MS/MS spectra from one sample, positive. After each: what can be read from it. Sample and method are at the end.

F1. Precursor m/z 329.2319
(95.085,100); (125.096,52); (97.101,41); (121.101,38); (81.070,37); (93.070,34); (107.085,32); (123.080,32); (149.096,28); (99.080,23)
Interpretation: Ion C18H33O5+, likely [M+H]+ of C18H32O5; structure open. tR 269 s.
Peaks: m/z 81.070 C6H9+ | m/z 93.070 C7H9+ | m/z 95.085 C7H11+ | m/z 97.101 C7H13+ | m/z 99.080 C6H11O+ | m/z 107.085 C8H11+ | m/z 121.101 C9H13+ | m/z 123.080 C8H11O+ | m/z 149.096 C10H13O+

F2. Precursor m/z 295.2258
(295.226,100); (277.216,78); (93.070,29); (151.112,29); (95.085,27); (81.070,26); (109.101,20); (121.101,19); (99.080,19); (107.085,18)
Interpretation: Ion C18H31O3+, likely [M+H]+ of C18H30O3; structure open. tR 287 s.
Peaks: m/z 81.070 C6H9+ | m/z 93.070 C7H9+ | m/z 95.085 C7H11+ | m/z 99.080 C6H11O+ | m/z 107.085 C8H11+ | m/z 109.101 C8H13+ | m/z 121.101 C9H13+ | m/z 151.112 C10H15O+ | m/z 277.216 C18H29O2+ | m/z 295.226 C18H31O3+ (precursor)

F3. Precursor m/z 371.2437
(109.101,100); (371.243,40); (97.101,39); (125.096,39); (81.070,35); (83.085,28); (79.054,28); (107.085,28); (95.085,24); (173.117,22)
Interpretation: The ion is C20H35O6+. Another ion of the same compound would help confirm this. tR 270 s.
Peaks: m/z 79.054 C6H7+ | m/z 81.070 C6H9+ | m/z 83.085 C6H11+ | m/z 95.085 C7H11+ | m/z 97.101 C7H13+ | m/z 107.085 C8H11+ | m/z 109.101 C8H13+ | m/z 173.117 C9H17O3+ | m/z 371.243 C20H35O6+ (precursor)

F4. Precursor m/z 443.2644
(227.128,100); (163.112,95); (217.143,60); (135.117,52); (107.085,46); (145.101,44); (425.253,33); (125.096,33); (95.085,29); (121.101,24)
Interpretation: Ion C23H39O8+, likely [M+H]+ of C23H38O8; structure open. tR 276 s.
Peaks: m/z 95.085 C7H11+ | m/z 107.085 C8H11+ | m/z 121.101 C9H13+ | m/z 135.117 C10H15+ | m/z 145.101 C11H13+ | m/z 163.112 C11H15O+ | m/z 217.143 C11H21O4+ | m/z 227.128 C12H19O4+ | m/z 425.253 C23H37O7+

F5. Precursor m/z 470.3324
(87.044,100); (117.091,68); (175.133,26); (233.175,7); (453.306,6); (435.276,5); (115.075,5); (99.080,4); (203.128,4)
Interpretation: Ion C22H48NO9+, likely [M+NH4]+ of C22H44O9; structure open. tR 279 s.
Peaks: m/z 87.044 C4H7O2+ | m/z 115.075 C6H11O2+ | m/z 117.091 C6H13O2+ | m/z 175.133 C9H19O3+ | m/z 233.175 C12H25O4+ | m/z 453.306 C22H45O9+

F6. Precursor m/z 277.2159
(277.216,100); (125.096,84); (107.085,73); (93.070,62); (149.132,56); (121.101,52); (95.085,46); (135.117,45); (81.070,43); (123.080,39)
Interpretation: The ion is C18H29O2+. Likely class: Prenol lipids. tR 289 s.
Peaks: m/z 81.070 C6H9+ | m/z 93.070 C7H9+ | m/z 95.085 C7H11+ | m/z 107.085 C8H11+ | m/z 121.101 C9H13+ | m/z 123.080 C8H11O+ | m/z 135.117 C10H15+ | m/z 149.132 C11H17+ | m/z 277.216 C18H29O2+ (precursor)

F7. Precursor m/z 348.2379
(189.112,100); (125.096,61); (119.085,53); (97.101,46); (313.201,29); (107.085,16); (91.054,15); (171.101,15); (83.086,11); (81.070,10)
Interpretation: The ion is C17H34NO6+. Likely class: Fatty Acyls. tR 283 s.
Peaks: m/z 81.070 C6H9+ | m/z 83.086 C6H11+ | m/z 91.054 C7H7+ | m/z 97.101 C7H13+ | m/z 107.085 C8H11+ | m/z 119.085 C9H11+ | m/z 171.101 C9H15O3+ | m/z 189.112 C9H17O4+ | m/z 313.201 C17H29O5+

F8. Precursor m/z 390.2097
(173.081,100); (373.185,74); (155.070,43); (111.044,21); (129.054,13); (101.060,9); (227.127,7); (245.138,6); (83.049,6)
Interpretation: Ion C18H32NO8+, likely [M+NH4]+ of C18H28O8; structure open. Likely class: Carboxylic acids and derivatives. tR 278 s.
Peaks: m/z 83.049 C5H7O+ | m/z 101.060 C5H9O2+ | m/z 111.044 C6H7O2+ | m/z 129.054 C6H9O3+ | m/z 155.070 C8H11O3+ | m/z 173.081 C8H13O4+ | m/z 227.127 C12H19O4+ | m/z 245.138 C12H21O5+ | m/z 373.185 C18H29O8+
Structure candidates for C18H28O8 [M+NH4]+, most likely first: O=C1CCCCC(=O)OCCOC(=O)CCCCC(=O)OCCCCO1 (in silico) (11%) | something else (89%)

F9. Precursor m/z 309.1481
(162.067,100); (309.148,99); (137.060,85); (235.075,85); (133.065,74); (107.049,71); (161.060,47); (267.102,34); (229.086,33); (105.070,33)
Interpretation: The ion is C20H21O3+. tR 289 s.
Peaks: m/z 105.070 C8H9+ | m/z 107.049 C7H7O+ | m/z 133.065 C9H9O+ | m/z 137.060 C8H9O2+ | m/z 161.060 C10H9O2+ | m/z 162.067 C10H10O2+• | m/z 229.086 C14H13O3+ | m/z 235.075 C16H11O2+ | m/z 267.102 C17H15O3+ | m/z 309.148 C20H21O3+ (precursor)

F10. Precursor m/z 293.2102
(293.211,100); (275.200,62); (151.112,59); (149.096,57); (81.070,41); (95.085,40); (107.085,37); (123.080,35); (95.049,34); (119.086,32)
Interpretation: The ion is C18H29O3+. tR 280 s.
Peaks: m/z 81.070 C6H9+ | m/z 95.049 C6H7O+ | m/z 95.085 C7H11+ | m/z 107.085 C8H11+ | m/z 119.086 C9H11+ | m/z 123.080 C8H11O+ | m/z 149.096 C10H13O+ | m/z 151.112 C10H15O+ | m/z 275.200 C18H27O2+ | m/z 293.211 C18H29O3+ (precursor)

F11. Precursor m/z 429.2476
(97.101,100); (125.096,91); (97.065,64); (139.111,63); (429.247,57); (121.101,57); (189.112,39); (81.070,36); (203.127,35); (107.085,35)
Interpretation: The ion is C22H37O8+. tR 271 s.
Peaks: m/z 81.070 C6H9+ | m/z 97.065 C6H9O+ | m/z 97.101 C7H13+ | m/z 107.085 C8H11+ | m/z 121.101 C9H13+ | m/z 139.111 C9H15O+ | m/z 189.112 C9H17O4+ | m/z 203.127 C10H19O4+ | m/z 429.247 C22H37O8+ (precursor)

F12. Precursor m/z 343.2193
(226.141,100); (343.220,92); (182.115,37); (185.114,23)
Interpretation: Not annotated. tR 271 s.

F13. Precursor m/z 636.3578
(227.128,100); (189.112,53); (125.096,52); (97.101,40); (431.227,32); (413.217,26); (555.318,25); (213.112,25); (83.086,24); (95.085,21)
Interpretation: Ion C30H54NO13+, likely [M+NH4]+ of C30H50O13; structure open. tR 289 s.
Peaks: m/z 83.086 C6H11+ | m/z 95.085 C7H11+ | m/z 97.101 C7H13+ | m/z 189.112 C9H17O4+ | m/z 213.112 C11H17O4+ | m/z 227.128 C12H19O4+ | m/z 413.217 C21H33O8+ | m/z 431.227 C21H35O9+

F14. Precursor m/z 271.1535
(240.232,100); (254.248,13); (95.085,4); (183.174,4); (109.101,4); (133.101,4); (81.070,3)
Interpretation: Unassigned. tR 281 s.

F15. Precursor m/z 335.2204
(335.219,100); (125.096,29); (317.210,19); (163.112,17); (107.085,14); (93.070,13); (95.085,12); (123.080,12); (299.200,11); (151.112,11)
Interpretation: Not annotated. tR 291 s.

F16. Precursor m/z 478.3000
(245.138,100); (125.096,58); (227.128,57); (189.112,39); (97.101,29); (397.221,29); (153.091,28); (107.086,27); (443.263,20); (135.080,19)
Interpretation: Ion C23H44NO9+, likely [M+NH4]+ of C23H40O9; structure open. Likely class: Glycerolipids. tR 285 s.
Peaks: m/z 97.101 C7H13+ | m/z 107.086 C8H11+ | m/z 153.091 C9H13O2+ | m/z 189.112 C9H17O4+ | m/z 227.128 C12H19O4+ | m/z 245.138 C12H21O5+ | m/z 397.221 C21H33O7+ | m/z 443.263 C23H39O8+
Structure candidates for C23H40O9 [M+NH4]+, most likely first: CCOC(=O)CCCCCCCC(=O)OCC(O)COC(=O)CCCCCCCC(=O)O (in silico) (8%) | CCOC(=O)CCCCCCCC(=O)OCC(CO)OC(=O)CCCCCCCC(=O)O (in silico) (6%) | CCOC(=O)CCCCCCCC(=O)OC(CO)COC(=O)CCCCCCCC(=O)O (in silico) (3%) | something else (83%)

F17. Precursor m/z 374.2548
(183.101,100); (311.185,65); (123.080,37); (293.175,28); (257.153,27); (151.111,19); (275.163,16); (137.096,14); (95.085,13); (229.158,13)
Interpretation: Ion C19H36NO6+, likely [M+NH4]+ of C19H32O6; structure open. tR 273 s.
Peaks: m/z 95.085 C7H11+ | m/z 123.080 C8H11O+ | m/z 137.096 C9H13O+ | m/z 151.111 C10H15O+ | m/z 183.101 C10H15O3+ | m/z 229.158 C16H21O+ | m/z 257.153 C17H21O2+ | m/z 275.163 C17H23O3+ | m/z 293.175 C17H25O4+ | m/z 311.185 C17H27O5+

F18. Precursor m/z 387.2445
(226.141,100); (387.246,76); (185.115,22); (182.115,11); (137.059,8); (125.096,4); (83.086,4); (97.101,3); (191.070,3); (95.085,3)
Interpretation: No confident match or formula. tR 275 s.

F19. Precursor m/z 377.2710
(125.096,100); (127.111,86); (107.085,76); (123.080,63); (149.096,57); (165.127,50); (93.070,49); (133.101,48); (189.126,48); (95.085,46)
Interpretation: Level 4: C20H41O4S+. tR 272 s.
Peaks: m/z 93.070 C7H9+ | m/z 95.085 C7H11+ | m/z 107.085 C8H11+ | m/z 123.080 C8H11O+ | m/z 127.111 C8H15O+ | m/z 133.101 C10H13+ | m/z 149.096 C10H13O+ | m/z 165.127 C11H17O+ | m/z 189.126 C13H17O+

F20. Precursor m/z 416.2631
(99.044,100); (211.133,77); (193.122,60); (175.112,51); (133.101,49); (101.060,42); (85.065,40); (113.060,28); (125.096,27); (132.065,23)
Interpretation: The ion is C21H38NO7+. tR 276 s.
Peaks: m/z 85.065 C5H9O+ | m/z 99.044 C5H7O2+ | m/z 101.060 C5H9O2+ | m/z 113.060 C6H9O2+ | m/z 133.101 C10H13+ | m/z 175.112 C12H15O+ | m/z 193.122 C12H17O2+ | m/z 211.133 C12H19O3+

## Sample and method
Species named by the depositors: Homo sapiens
Mass spectrometer: Q Exactive
Preparation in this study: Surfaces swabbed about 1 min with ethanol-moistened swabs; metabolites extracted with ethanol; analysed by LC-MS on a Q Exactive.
Material: surface swab
Extract: ethanol
Setting: house
Data set: Homechem LCMS data
Tags: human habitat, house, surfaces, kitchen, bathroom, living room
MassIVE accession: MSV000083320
